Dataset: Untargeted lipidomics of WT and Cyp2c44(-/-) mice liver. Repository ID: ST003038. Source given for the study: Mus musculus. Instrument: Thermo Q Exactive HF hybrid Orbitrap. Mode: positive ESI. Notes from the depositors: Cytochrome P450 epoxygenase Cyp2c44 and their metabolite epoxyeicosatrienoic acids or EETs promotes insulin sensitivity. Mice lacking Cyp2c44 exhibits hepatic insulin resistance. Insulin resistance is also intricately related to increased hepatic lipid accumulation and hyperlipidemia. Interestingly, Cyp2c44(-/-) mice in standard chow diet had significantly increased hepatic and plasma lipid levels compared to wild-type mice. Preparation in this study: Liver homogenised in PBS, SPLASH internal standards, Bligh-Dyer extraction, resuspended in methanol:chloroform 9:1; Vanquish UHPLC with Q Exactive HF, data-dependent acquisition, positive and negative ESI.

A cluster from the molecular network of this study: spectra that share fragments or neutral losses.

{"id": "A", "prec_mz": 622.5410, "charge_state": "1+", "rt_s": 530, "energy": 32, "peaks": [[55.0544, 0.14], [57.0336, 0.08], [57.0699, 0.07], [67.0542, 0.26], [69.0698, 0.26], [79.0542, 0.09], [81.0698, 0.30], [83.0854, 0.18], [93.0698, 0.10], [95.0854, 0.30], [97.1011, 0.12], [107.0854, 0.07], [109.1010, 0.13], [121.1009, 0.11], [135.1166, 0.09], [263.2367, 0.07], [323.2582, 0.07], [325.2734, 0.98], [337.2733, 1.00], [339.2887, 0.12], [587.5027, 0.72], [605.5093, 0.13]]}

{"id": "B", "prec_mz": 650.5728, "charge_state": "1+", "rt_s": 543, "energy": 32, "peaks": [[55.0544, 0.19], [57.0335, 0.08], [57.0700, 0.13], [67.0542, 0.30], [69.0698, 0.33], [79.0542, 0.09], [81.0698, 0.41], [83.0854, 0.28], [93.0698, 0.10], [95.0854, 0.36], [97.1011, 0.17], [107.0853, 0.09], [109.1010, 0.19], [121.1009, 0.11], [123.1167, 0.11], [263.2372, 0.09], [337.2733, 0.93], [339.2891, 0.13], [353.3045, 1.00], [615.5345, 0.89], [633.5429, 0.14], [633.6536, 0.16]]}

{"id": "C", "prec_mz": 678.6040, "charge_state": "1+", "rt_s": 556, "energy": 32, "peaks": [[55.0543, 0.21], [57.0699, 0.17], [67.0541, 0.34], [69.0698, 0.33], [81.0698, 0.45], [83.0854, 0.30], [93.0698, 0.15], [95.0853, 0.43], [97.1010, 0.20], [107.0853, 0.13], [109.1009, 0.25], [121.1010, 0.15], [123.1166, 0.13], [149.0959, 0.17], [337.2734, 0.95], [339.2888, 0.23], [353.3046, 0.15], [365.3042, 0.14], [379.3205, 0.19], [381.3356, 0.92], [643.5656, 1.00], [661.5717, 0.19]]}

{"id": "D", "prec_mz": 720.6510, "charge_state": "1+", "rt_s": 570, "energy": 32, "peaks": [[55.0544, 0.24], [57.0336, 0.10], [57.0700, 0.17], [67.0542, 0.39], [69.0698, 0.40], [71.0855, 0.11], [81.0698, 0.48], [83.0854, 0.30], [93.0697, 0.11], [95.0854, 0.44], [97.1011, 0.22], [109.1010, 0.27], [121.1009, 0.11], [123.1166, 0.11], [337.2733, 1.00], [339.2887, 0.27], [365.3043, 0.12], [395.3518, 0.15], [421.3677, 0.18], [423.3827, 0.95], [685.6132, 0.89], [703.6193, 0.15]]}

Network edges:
D vs C: delta m/z 42.0470, +C3H6
D vs B: delta m/z 70.0782, +C5H10
D vs A: delta m/z 98.1100, +C7H14

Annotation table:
C: [M+NH4]+ of DG 18:2_21:1, C42H76O5 (rule-based lipid annotation).
D: [M+NH4]+ of DG 18:2_24:1, C45H82O5 (rule-based lipid annotation). Chain lengths come from the fragments; sn-positions and double-bond positions are open.
B: Fragments are those of a diacylglycerol. Mass fits DG 18:2_19:1, C40H72O5, as [M+NH4]+.
A: [M+NH4]+ of DG 17:1_18:2, C38H68O5 (rule-based lipid annotation). Chain lengths come from the fragments; sn-positions and double-bond positions are open.
